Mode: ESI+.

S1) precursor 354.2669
79.0559 22 C6H7+
81.0708 86 C6H9+
85.0291 23 C4H5O2+
93.0718 18 C7H9+
95.0863 100 C7H11+
105.0716 28 C8H9+
107.0870 15 C8H11+
109.1015 47 C8H13+
121.1022 16 C9H13+
133.1027 48 C10H13+
135.1182 20 C10H15+
144.1029 24 C7H14NO2+
145.1030 26 C11H13+
147.1193 39
149.1328 25 C11H17+
151.1490 65 C11H19+
159.1202 24
161.1334 25 C12H17+
173.1333 15 C13H17+
175.1496 12 C13H19+
185.1342 16 C14H17+
199.1485 15
201.1653 13
211.1507 15
213.1646 19
215.1808 14
261.1862 15 C17H25O2+ loss of C3H11NO2
354.2669 60 C20H36NO4+ (precursor)
-> Ion formula C20H36NO4+; adduct and structure open. Estimated probability 0.99. Observed at 318 s.

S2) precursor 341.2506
93.0708 13 C7H9+
105.0705 19 C8H9+
107.0862 28 C8H11+
119.0864 25 C9H11+
121.1020 13 C9H13+
133.1033 23 C10H13+
135.1165 14 C10H15+
145.1022 21 C11H13+
147.1179 13 C11H15+
157.1005 15 C12H13+
159.1190 21 C12H15+
161.1326 17 C12H17+
171.1176 52 C13H15+
172.1222 12
173.1341 42 C13H17+
175.1506 12 C13H19+
185.1340 31 C14H17+
187.1495 24 C14H19+
197.1355 19
199.1496 42 C15H19+
211.1501 11 C16H19+
213.1296 13 C15H17O+
213.1659 31 C16H21+
231.1384 20 C15H19O2+
247.1712 12 C16H23O2+ loss of C7H10
254.2006 22
281.2299 24 C21H29+ loss of C2H4O2
341.2504 100 C23H33O2+ (precursor)
-> Ion formula C23H33O2+; adduct and structure open. Likely class: Steroids and steroid derivatives. Estimated probability 1.00. Observed at 292 s.

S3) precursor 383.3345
95.0859 18 C7H11+
105.0704 9 C8H9+
107.0857 29 C8H11+
109.1013 14 C8H13+
119.0867 9 C9H11+
121.1034 28 C9H13+
123.1184 10 C9H15+
131.0851 10 C10H11+
133.1009 13 C10H13+
135.1181 21 C10H15+
145.1030 18 C11H13+
147.1185 15 C11H15+
149.1333 12 C11H17+
159.1165 14 C12H15+
161.1327 29 C12H17+
163.1499 100 C12H19+
164.1518 9
175.1501 32 C13H19+
177.1656 9 C13H21+
189.1655 14 C14H21+
190.1697 10
201.1661 18 C15H21+
203.1799 16 C15H23+
215.1816 20 C16H23+
229.1980 10 C17H25+
325.2913 12 C24H37+ loss of C3H6O
365.3239 11 C27H41+ loss of H2O
383.3293 15 C27H43O+ (precursor)
-> Ion formula C27H43O+; adduct and structure open. Likely class: Steroids and steroid derivatives. Estimated probability 1.00. Observed at 438 s.

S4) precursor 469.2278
95.0868 13 C7H11+
131.0877 13 C10H11+
133.1019 14 C10H13+
145.1021 17 C11H13+
157.1025 19 C12H13+
159.1179 24 C12H15+
163.1118 12
173.1337 14 C13H17+
175.1147 13 C9H19OS+
185.1333 13 C14H17+
199.1497 26 C15H19+
209.1345 19 C16H17+
211.1504 16
227.1451 34
229.1599 18 C16H21O+
243.1752 14
253.1605 15
293.1901 15
307.2423 16 C23H31+
317.2281 31 C21H33S+
318.2327 19
335.2388 100 C21H35OS+
336.2443 33
353.2506 83 C21H37O2S+
354.2506 30
433.2048 45 C24H33O5S+ loss of 2 H2O
451.2173 41 C24H35O6S+ loss of H2O
452.2162 18
-> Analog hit: 3alpha,6beta,7beta,12alpha-Tetrahydroxy-5beta-cholan-24-oic Acid | CC(CCC(=O)O)C1CCC2C3C(O)C(O)C4CC(O)CCC4(C)C3CC(O)C12C | [M+H-2H2O]+ | delta +79.9568 | +O3S. Ion formula C24H37O7S+. The scaffold is a hypothesis. Observed at 260 s.

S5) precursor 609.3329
124.0765 6 C7H10NO+
164.0717 3
180.1031 100 C10H14NO2+
181.1063 10
182.0827 5 C9H12NO3+
287.1407 3
301.1572 4
303.1721 51 C17H23N2O3+
304.1762 7
317.1511 5 C17H21N2O4+
409.2107 2
427.2203 10
445.2312 6
446.2321 2
463.2426 5
484.2466 7
525.1874 28
526.1885 4
527.2005 3
543.1954 34
544.2043 6
545.2015 3
561.2027 7
-> C33H45N4O7+; most likely C33H44N4O7 as [M+H]+. No structure assigned. Likely class: Tetrapyrroles and derivatives. Estimated probability 0.92. Observed at 268 s.
Structure candidates for C33H44N4O7 [M+H]+, most likely first: CCC1=C(C)C(Cc2[nH]c(Cc3[nH]c(CC4NC(=O)C(C)=C4CCO)c(C)c3CCC(=O)O)c(CCC(=O)O)c2C)NC1=O 23% | CC=C1C(=O)NC(Cc2[nH]c(Cc3[nH]c(=CC4NC(=O)C(C)C4CC)c(=CO)c3CCC(=O)O)c(CCC(=O)O)c2C)C1C 6% | CCC1C(=O)NC(Cc2[nH]c(Cc3[nH]c(C=C4NC(=O)C(C)C4CC)c(C)c3CCC(=O)O)c(CCC(=O)O)c2C)C1=CO 5% | other 66%

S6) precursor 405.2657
93.0720 10
121.1019 13 C9H13+
133.1025 16 C10H13+
145.1039 22
157.1028 13 C12H13+
159.1175 16 C12H15+
169.1031 10 C13H13+
171.1191 13 C13H15+
197.1344 23 C15H17+
209.1347 22 C16H17+
211.1474 26 C16H19+
213.1674 13
223.1503 10
225.1673 16 C17H21+
235.1490 11
245.1529 12 C16H21O2+
251.1781 10
252.1899 10
333.2229 24 C24H29O+ loss of H8O4
335.2376 23
341.2445 11
351.2337 26 C24H31O2+ loss of 3 H2O
353.2489 100
354.2508 23
369.2462 32 C24H33O3+ loss of 2 H2O
370.2446 15
371.2623 15
387.2514 18 C24H35O4+ loss of H2O
-> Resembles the [M+H-2H2O]+ spectrum of 1beta-Hydroxycholic acid (CC(CCC(=O)O)C1CCC2C3C(O)CC4CC(O)CC(O)C4(C)C3CC(O)C12C, m/z 389.2686); the precursor differs by +O. Ion formula C24H37O5+. The scaffold is a hypothesis. Observed at 261 s.

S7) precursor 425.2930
107.0861 18 C8H11+
109.1007 17 C8H13+
119.0865 24 C9H11+
121.1023 22 C9H13+
131.0848 15 C10H11+
133.1013 21 C10H13+
145.1012 21 C11H13+
147.1187 37 C11H15+
159.1171 33 C12H15+
161.1335 20 C12H17+
185.1338 20 C14H17+
211.1481 18 C16H19+
213.1664 24 C16H21+
225.1661 21 C17H21+
253.1977 67
254.2011 21
255.2130 54
256.2151 15
283.2420 32 C21H31+
293.2319 18 C15H33O5+
311.2402 17 C22H31O+
335.2401 36 C24H31O+ loss of H10O5
353.2488 100 C24H33O2+ loss of H8O4
354.2522 36
355.2632 23
369.2498 25
371.2600 86 C24H35O3+ loss of 3 H2O
372.2689 24
-> C24H41O6+; most likely C24H40O6 as [M+H]+. No structure assigned. Likely class: Steroids and steroid derivatives. Estimated probability 0.90. Observed at 272 s.

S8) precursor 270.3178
116.0048 5
156.1735 6
158.1916 54 C10H24N+
270.3174 100 C18H40N+ (precursor)
-> Ion formula C18H40N+; adduct and structure open. Likely class: Organonitrogen compounds. Estimated probability 0.99. Observed at 366 s.

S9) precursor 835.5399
353.2511 7 C24H33O2+
354.2539 5
371.2612 4
372.2641 2
389.2722 3
390.2749 3
426.2569 3
426.7564 3
427.2512 4
429.2647 100
430.2685 29
431.2760 6
447.2761 22
448.2798 5
629.3948 2
835.5386 4 C48H76NaO10+ (precursor)
-> Ion formula C48H76NaO10+; adduct and structure open. Estimated probability 0.97. Observed at 294 s.

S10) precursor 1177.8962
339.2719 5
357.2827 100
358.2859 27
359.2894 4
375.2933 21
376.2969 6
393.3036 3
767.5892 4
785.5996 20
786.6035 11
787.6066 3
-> Unassigned. Observed at 358 s.

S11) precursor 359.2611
95.0856 12
105.0706 13 C8H9+
107.0858 21 C8H11+
119.0867 18 C9H11+
121.1026 14 C9H13+
131.0874 16 C10H11+
133.1019 17 C10H13+
135.1177 15 C10H15+
145.1022 18 C11H13+
147.1174 18 C11H15+
157.1025 11 C12H13+
159.1178 22 C12H15+
161.1331 17 C12H17+
171.1193 43 C13H15+
173.1349 14 C13H17+
185.1332 16 C14H17+
187.1502 13 C14H19+
197.1341 13 C15H17+
199.1502 28 C15H19+
213.1292 16 C15H17O+
213.1658 23 C16H21+
231.1401 20 C15H19O2+
239.1811 23 C18H23+
254.2071 15
281.2284 26 C21H29+ loss of C2H6O3
323.2412 11 C23H31O+ loss of 2 H2O
341.2511 100 C23H33O2+ loss of H2O
342.2530 17
-> Level 2: C23H38O5 | [M+H-2H2O]+ | CC(CC(=O)O)C1CCC2C3C(O)CC4CC(O)CCC4(C)C3CC(O)C12C Isomers are not excluded. Observed at 291 s.

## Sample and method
Organism or sample type: Acinonyx jubatus
Acquired on: maXis
Preparation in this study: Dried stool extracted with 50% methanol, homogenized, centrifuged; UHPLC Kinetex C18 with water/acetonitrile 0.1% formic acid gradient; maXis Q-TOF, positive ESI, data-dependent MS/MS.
Health: healthy
Treatment: Special Beef diet
Material: feces
Title: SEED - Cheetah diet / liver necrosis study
